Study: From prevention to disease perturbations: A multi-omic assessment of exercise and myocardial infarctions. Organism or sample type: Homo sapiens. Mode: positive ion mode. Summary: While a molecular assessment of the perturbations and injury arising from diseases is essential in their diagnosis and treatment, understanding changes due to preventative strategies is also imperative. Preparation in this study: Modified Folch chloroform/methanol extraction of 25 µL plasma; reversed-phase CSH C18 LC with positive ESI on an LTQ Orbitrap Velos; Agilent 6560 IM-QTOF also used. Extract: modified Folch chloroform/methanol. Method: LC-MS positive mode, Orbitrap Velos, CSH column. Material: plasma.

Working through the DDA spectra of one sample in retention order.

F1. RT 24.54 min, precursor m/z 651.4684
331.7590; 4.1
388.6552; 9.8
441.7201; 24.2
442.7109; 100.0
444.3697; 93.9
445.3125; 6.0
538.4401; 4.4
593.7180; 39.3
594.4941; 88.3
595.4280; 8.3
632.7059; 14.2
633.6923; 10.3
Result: No confident match or formula.

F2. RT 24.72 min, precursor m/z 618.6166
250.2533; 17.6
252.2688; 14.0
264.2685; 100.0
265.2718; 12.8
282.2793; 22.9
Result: Cer 18:1;O2/23:0, C41H81NO3, [M+H-H2O]+; ceramide by its class-specific fragments. Double-bond positions are not determined.
Peak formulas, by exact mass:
  250.2533 C17H32N+
  252.2688 C17H34N+
  264.2685 C18H34N+
  282.2793 C18H36NO+

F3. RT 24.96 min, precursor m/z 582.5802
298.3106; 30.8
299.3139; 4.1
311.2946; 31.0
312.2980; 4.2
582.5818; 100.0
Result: Composition C37H76NO3+; not identified further.
Peak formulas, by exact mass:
  298.3106 C19H40NO+
  311.2946 C20H39O2+
  582.5818 C37H76NO3+ (precursor)

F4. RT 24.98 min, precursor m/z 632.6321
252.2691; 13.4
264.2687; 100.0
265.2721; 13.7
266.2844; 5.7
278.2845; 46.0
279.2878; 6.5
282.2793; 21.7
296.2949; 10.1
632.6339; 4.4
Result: Lipid: Cer 42:1;O2 (C42H83NO3, [M+H-H2O]+).
Peak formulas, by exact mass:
  252.2691 C17H34N+
  264.2687 C18H34N+
  266.2844 C18H36N+
  278.2845 C19H36N+
  282.2793 C18H36NO+
  296.2949 C19H38NO+
  632.6339 C42H82NO2+ (precursor)

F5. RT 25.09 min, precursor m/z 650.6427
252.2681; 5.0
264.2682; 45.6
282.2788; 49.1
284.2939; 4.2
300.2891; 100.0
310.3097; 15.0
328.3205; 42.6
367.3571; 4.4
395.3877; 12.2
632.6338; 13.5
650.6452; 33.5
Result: Level 3: Cer 18:1;O2/24:0 | C42H83NO3 | [M+H]+.
Peak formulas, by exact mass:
  252.2681 C17H34N+
  264.2682 C18H34N+
  282.2788 C18H36NO+
  284.2939 C18H38NO+
  300.2891 C18H38NO2+
  310.3097 C20H40NO+
  328.3205 C20H42NO2+
  367.3571 C24H47O2+
  395.3877 C26H51O2+
  632.6338 C42H82NO2+ loss of H2O
  650.6452 C42H84NO3+ (precursor)

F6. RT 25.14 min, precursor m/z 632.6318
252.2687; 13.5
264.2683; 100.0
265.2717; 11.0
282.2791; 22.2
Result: Fragments are those of a ceramide. Mass fits Cer 18:1;O2/24:0, C42H83NO3, as [M+H-H2O]+.
Peak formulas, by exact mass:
  252.2687 C17H34N+
  264.2683 C18H34N+
  282.2791 C18H36NO+

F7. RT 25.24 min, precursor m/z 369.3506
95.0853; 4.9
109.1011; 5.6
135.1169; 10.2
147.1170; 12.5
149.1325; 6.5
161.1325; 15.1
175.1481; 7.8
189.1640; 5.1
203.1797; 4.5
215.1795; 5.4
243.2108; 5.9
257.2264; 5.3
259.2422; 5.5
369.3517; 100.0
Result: Composition C27H45+; not identified further.
Peak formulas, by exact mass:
  95.0853 C7H11+
  109.1011 C8H13+
  135.1169 C10H15+
  147.1170 C11H15+
  149.1325 C11H17+
  161.1325 C12H17+
  175.1481 C13H19+
  189.1640 C14H21+
  203.1797 C15H23+
  215.1795 C16H23+
  243.2108 C18H27+
  257.2264 C19H29+
  259.2422 C19H31+
  369.3517 C27H45+ (precursor)

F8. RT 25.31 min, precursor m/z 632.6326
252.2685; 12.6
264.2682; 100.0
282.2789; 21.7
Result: ceramide; Cer 18:1;O2/24:0; C42H83NO3; [M+H-H2O]+.
Peak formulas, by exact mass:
  252.2685 C17H34N+
  264.2682 C18H34N+
  282.2789 C18H36NO+

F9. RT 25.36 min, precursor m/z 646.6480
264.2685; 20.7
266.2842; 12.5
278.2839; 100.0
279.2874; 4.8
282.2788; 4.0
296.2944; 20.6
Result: Composition C43H84NO2+; not identified further. Likely class: Sphingolipids.
Peak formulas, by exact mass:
  264.2685 C18H34N+
  266.2842 C18H36N+
  278.2839 C19H36N+
  282.2788 C18H36NO+
  296.2944 C19H38NO+

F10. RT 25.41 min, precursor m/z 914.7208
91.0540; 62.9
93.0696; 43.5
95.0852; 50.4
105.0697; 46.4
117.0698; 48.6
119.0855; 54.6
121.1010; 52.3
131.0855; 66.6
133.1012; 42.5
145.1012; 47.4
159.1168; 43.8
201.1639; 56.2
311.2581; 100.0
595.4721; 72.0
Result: Likely formula C59H92O6 ([M+NH4]+, ion C59H96NO6+). Likely class: Glycerolipids.
Peak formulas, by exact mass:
  91.0540 C7H7+
  93.0696 C7H9+
  95.0852 C7H11+
  105.0697 C8H9+
  117.0698 C9H9+
  119.0855 C9H11+
  121.1010 C9H13+
  131.0855 C10H11+
  133.1012 C10H13+
  145.1012 C11H13+
  159.1168 C12H15+
  201.1639 C15H21+
  311.2581 C19H35O3+
  595.4721 C39H63O4+

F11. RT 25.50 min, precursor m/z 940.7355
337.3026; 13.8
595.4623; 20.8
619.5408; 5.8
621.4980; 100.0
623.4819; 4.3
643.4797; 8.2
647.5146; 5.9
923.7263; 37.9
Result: Composition C61H98NO6+; not identified further. Likely class: Glycerolipids.
Peak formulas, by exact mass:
  621.4980 C37H67NO6+•
  623.4819 C44H63O2+

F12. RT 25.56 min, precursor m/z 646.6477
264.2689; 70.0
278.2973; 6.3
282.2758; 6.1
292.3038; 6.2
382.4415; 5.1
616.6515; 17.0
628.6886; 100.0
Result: ceramide; Cer 18:1;O2/25:0; C43H85NO3; [M+H-H2O]+.
Peak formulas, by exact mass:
  264.2689 C18H34N+
  382.4415 C26H56N+

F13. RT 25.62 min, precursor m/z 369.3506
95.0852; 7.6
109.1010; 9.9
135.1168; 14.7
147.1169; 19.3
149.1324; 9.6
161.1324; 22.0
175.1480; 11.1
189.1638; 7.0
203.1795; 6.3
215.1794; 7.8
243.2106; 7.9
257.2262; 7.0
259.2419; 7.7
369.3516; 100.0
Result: Composition C27H45+; not identified further. Likely class: Steroids and steroid derivatives.
Peak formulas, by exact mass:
  95.0852 C7H11+
  109.1010 C8H13+
  135.1168 C10H15+
  147.1169 C11H15+
  149.1324 C11H17+
  161.1324 C12H17+
  175.1480 C13H19+
  189.1638 C14H21+
  203.1795 C15H23+
  215.1794 C16H23+
  243.2106 C18H27+
  257.2262 C19H29+
  259.2419 C19H31+
  369.3516 C27H45+ (precursor)

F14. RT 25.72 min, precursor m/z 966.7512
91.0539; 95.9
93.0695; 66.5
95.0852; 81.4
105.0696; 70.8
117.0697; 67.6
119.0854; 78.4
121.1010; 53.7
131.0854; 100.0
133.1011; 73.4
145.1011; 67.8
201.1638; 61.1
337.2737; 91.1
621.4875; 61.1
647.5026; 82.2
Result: Level 3: TG 60:13 | C63H96O6 | [M+NH4]+.
Peak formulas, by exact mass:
  91.0539 C7H7+
  93.0695 C7H9+
  95.0852 C7H11+
  105.0696 C8H9+
  117.0697 C9H9+
  119.0854 C9H11+
  121.1010 C9H13+
  131.0854 C10H11+
  133.1011 C10H13+
  145.1011 C11H13+
  201.1638 C15H21+
  337.2737 C21H37O3+
  621.4875 C41H65O4+
  647.5026 C43H67O4+

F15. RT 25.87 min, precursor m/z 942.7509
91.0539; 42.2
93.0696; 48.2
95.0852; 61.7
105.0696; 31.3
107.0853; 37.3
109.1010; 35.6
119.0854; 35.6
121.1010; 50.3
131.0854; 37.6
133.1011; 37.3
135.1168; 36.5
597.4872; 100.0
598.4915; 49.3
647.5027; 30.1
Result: [M+NH4]+ of TG 58:11, C61H96O6 (rule-based lipid annotation).
Peak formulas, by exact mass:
  91.0539 C7H7+
  93.0696 C7H9+
  95.0852 C7H11+
  105.0696 C8H9+
  107.0853 C8H11+
  109.1010 C8H13+
  119.0854 C9H11+
  121.1010 C9H13+
  131.0854 C10H11+
  133.1011 C10H13+
  135.1168 C10H15+
  597.4872 C39H65O4+
  647.5027 C43H67O4+

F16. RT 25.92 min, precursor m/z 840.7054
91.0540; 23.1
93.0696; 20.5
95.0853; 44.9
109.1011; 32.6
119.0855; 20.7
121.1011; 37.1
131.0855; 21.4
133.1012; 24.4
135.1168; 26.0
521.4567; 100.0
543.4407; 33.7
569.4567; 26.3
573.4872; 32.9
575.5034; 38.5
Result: Level 3: TG 50:6 | C53H90O6 | [M+NH4]+.
Peak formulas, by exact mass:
  91.0540 C7H7+
  93.0696 C7H9+
  95.0853 C7H11+
  109.1011 C8H13+
  119.0855 C9H11+
  121.1011 C9H13+
  131.0855 C10H11+
  133.1012 C10H13+
  135.1168 C10H15+
  521.4567 C33H61O4+
  543.4407 C35H59O4+
  569.4567 C37H61O4+
  573.4872 C37H65O4+
  575.5034 C37H67O4+

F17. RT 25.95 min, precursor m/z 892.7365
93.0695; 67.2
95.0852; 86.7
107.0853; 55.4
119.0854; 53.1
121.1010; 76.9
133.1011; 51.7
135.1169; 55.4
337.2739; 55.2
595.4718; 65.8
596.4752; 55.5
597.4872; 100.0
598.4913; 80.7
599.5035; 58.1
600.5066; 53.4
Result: Level 3: TG 54:8 | C57H94O6 | [M+NH4]+.
Peak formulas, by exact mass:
  93.0695 C7H9+
  95.0852 C7H11+
  107.0853 C8H11+
  119.0854 C9H11+
  121.1010 C9H13+
  133.1011 C10H13+
  135.1169 C10H15+
  337.2739 C21H37O3+
  595.4718 C39H63O4+
  597.4872 C39H65O4+
  599.5035 C39H67O4+

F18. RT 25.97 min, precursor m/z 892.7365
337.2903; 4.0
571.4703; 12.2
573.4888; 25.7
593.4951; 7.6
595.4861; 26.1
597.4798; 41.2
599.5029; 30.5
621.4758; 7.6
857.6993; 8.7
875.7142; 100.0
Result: Likely formula C57H94O6 ([M+NH4]+, ion C57H98NO6+).
Peak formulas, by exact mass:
  571.4703 C37H63O4+
  573.4888 C37H65O4+
  599.5029 C39H67O4+
  857.6993 C57H93O5+ loss of H2O + NH3
  875.7142 C57H95O6+ loss of NH3

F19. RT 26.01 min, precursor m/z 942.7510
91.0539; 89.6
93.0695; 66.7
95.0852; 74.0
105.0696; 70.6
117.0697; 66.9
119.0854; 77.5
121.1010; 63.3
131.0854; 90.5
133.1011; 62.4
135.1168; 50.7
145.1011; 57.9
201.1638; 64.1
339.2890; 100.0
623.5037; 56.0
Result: Likely formula C61H96O6 ([M+NH4]+, ion C61H100NO6+). Likely class: Glycerolipids.
Peak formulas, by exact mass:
  91.0539 C7H7+
  93.0695 C7H9+
  95.0852 C7H11+
  105.0696 C8H9+
  117.0697 C9H9+
  119.0854 C9H11+
  121.1010 C9H13+
  131.0854 C10H11+
  133.1011 C10H13+
  135.1168 C10H15+
  145.1011 C11H13+
  201.1638 C15H21+
  339.2890 C21H39O3+
  623.5037 C41H67O4+

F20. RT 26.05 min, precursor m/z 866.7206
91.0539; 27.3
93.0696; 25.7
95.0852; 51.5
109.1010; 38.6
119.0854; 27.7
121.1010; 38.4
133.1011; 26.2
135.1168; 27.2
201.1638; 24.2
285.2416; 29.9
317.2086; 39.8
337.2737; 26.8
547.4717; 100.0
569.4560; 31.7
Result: Level 3: TG 52:7 | C55H92O6 | [M+NH4]+.
Peak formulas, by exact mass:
  91.0539 C7H7+
  93.0696 C7H9+
  95.0852 C7H11+
  109.1010 C8H13+
  119.0854 C9H11+
  121.1010 C9H13+
  133.1011 C10H13+
  135.1168 C10H15+
  201.1638 C15H21+
  285.2416 C17H33O3+
  337.2737 C21H37O3+
  547.4717 C35H63O4+
  569.4560 C37H61O4+

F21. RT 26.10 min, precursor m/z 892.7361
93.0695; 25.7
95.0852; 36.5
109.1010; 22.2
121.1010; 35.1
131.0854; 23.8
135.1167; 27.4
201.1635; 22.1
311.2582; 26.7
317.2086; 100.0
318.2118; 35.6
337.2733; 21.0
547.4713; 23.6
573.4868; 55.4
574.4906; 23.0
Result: Lipid: TG 54:8 (C57H94O6, [M+NH4]+). Sum composition; the individual chains are not resolved.
Peak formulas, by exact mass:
  93.0695 C7H9+
  95.0852 C7H11+
  109.1010 C8H13+
  121.1010 C9H13+
  131.0854 C10H11+
  135.1167 C10H15+
  201.1635 C15H21+
  311.2582 C19H35O3+
  337.2733 C21H37O3+
  547.4713 C35H63O4+
  573.4868 C37H65O4+

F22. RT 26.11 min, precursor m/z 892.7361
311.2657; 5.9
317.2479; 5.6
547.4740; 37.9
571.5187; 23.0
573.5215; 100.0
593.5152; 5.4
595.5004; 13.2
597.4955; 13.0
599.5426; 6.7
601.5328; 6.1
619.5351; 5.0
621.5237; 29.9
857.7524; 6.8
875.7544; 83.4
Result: Composition C57H98NO6+; not identified further.
Peak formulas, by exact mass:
  317.2479 C21H33O2+
  547.4740 C38H61NO+•
  573.5215 C38H69O3+
  601.5328 C43H69O+
  621.5237 C42H69O3+

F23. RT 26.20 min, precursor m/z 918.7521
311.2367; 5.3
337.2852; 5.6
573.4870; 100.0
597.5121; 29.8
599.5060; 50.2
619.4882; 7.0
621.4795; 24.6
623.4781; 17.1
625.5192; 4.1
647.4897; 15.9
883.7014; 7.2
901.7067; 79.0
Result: Composition C59H100NO6+; not identified further.
Peak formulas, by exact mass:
  311.2367 C22H31O+
  573.4870 C37H65O4+
  597.5121 C39H67NO3+•
  599.5060 C42H65NO+•
  625.5192 C41H69O4+
  647.4897 C42H65NO4+•

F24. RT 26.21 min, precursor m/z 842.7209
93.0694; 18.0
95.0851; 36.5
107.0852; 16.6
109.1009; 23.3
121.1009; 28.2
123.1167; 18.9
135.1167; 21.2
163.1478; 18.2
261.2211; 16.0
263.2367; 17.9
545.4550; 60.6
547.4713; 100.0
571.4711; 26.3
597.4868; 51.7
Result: [M+NH4]+ of TG 50:5, C53H92O6 (rule-based lipid annotation).
Peak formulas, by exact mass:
  93.0694 C7H9+
  95.0851 C7H11+
  107.0852 C8H11+
  109.1009 C8H13+
  121.1009 C9H13+
  123.1167 C9H15+
  135.1167 C10H15+
  163.1478 C12H19+
  261.2211 C18H29O+
  263.2367 C18H31O+
  545.4550 C35H61O4+
  547.4713 C35H63O4+
  571.4711 C37H63O4+
  597.4868 C39H65O4+

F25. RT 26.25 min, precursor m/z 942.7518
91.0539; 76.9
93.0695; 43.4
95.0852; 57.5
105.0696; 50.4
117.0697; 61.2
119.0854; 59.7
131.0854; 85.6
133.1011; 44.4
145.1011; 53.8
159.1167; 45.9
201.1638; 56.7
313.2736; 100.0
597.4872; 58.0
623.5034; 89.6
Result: Lipid: TG 58:11 (C61H96O6, [M+NH4]+).
Peak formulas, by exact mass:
  91.0539 C7H7+
  93.0695 C7H9+
  95.0852 C7H11+
  105.0696 C8H9+
  117.0697 C9H9+
  119.0854 C9H11+
  131.0854 C10H11+
  133.1011 C10H13+
  145.1011 C11H13+
  159.1167 C12H15+
  201.1638 C15H21+
  313.2736 C19H37O3+
  597.4872 C39H65O4+
  623.5034 C41H67O4+

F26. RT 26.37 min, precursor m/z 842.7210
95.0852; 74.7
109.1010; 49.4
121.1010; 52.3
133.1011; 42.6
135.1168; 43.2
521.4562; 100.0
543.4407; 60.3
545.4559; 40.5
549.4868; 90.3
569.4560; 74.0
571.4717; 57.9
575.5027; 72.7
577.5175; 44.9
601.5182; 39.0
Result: triacylglycerol; TG 50:5; C53H92O6; [M+NH4]+.
Peak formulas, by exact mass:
  95.0852 C7H11+
  109.1010 C8H13+
  121.1010 C9H13+
  133.1011 C10H13+
  135.1168 C10H15+
  521.4562 C33H61O4+
  543.4407 C35H59O4+
  545.4559 C35H61O4+
  549.4868 C35H65O4+
  569.4560 C37H61O4+
  571.4717 C37H63O4+
  575.5027 C37H67O4+
  577.5175 C37H69O4+
  601.5182 C39H69O4+

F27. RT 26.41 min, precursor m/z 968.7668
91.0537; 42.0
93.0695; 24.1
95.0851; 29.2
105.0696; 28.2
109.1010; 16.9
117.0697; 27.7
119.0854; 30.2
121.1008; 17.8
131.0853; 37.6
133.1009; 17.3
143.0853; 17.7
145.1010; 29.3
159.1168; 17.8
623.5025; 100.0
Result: Level 3: TG 60:12 | C63H98O6 | [M+NH4]+.
Peak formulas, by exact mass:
  91.0537 C7H7+
  93.0695 C7H9+
  95.0851 C7H11+
  105.0696 C8H9+
  109.1010 C8H13+
  117.0697 C9H9+
  119.0854 C9H11+
  121.1008 C9H13+
  131.0853 C10H11+
  133.1009 C10H13+
  143.0853 C11H11+
  145.1010 C11H13+
  159.1168 C12H15+
  623.5025 C41H67O4+

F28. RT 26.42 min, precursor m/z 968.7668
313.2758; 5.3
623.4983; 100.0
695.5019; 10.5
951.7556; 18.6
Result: [M+NH4]+ of TG 60:12, C63H98O6 (rule-based lipid annotation).
Peak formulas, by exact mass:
  695.5019 C47H67O4+

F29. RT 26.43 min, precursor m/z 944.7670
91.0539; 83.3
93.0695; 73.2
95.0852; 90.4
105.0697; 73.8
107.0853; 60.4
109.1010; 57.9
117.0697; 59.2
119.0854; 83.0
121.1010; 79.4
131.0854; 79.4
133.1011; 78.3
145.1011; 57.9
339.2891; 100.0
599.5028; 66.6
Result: triacylglycerol; TG 58:10; C61H98O6; [M+NH4]+.
Peak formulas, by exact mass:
  91.0539 C7H7+
  93.0695 C7H9+
  95.0852 C7H11+
  105.0697 C8H9+
  107.0853 C8H11+
  109.1010 C8H13+
  117.0697 C9H9+
  119.0854 C9H11+
  121.1010 C9H13+
  131.0854 C10H11+
  133.1011 C10H13+
  145.1011 C11H13+
  339.2891 C21H39O3+
  599.5028 C39H67O4+

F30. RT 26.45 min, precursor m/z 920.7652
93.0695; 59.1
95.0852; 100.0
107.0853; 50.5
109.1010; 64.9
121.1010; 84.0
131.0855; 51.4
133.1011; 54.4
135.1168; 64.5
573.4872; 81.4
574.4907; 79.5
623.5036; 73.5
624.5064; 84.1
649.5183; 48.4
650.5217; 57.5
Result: Lipid: TG 56:8 (C59H98O6, [M+NH4]+).
Peak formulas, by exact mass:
  93.0695 C7H9+
  95.0852 C7H11+
  107.0853 C8H11+
  109.1010 C8H13+
  121.1010 C9H13+
  131.0855 C10H11+
  133.1011 C10H13+
  135.1168 C10H15+
  573.4872 C37H65O4+
  623.5036 C41H67O4+
  649.5183 C43H69O4+

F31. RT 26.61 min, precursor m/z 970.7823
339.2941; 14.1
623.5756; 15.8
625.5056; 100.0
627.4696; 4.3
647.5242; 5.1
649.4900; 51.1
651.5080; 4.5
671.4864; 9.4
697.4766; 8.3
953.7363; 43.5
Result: Composition C63H104NO6+; not identified further. Likely class: Glycerolipids.
Peak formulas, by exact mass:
  623.5756 C43H75O2+
  625.5056 C40H67NO4+•
  647.5242 C40H71O6+

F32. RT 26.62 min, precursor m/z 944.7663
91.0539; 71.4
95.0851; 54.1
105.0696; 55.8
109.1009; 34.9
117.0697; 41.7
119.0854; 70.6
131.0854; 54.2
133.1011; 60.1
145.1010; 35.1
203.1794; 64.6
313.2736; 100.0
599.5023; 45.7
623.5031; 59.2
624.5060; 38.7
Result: triacylglycerol; TG 58:10; C61H98O6; [M+NH4]+.
Peak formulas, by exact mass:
  91.0539 C7H7+
  95.0851 C7H11+
  105.0696 C8H9+
  109.1009 C8H13+
  117.0697 C9H9+
  119.0854 C9H11+
  131.0854 C10H11+
  133.1011 C10H13+
  145.1010 C11H13+
  203.1794 C15H23+
  313.2736 C19H37O3+
  599.5023 C39H67O4+
  623.5031 C41H67O4+

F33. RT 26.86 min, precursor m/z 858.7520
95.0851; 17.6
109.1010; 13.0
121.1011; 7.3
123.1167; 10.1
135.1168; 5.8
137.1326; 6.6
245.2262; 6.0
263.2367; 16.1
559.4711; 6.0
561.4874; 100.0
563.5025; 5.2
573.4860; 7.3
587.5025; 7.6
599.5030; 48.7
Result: [M+NH4]+ of TG 51:4, C54H96O6 (rule-based lipid annotation). Only the total of carbons and double bonds is known.
Peak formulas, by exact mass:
  95.0851 C7H11+
  109.1010 C8H13+
  121.1011 C9H13+
  123.1167 C9H15+
  135.1168 C10H15+
  137.1326 C10H17+
  245.2262 C18H29+
  263.2367 C18H31O+
  559.4711 C36H63O4+
  561.4874 C36H65O4+
  563.5025 C36H67O4+
  573.4860 C37H65O4+
  587.5025 C38H67O4+
  599.5030 C39H67O4+
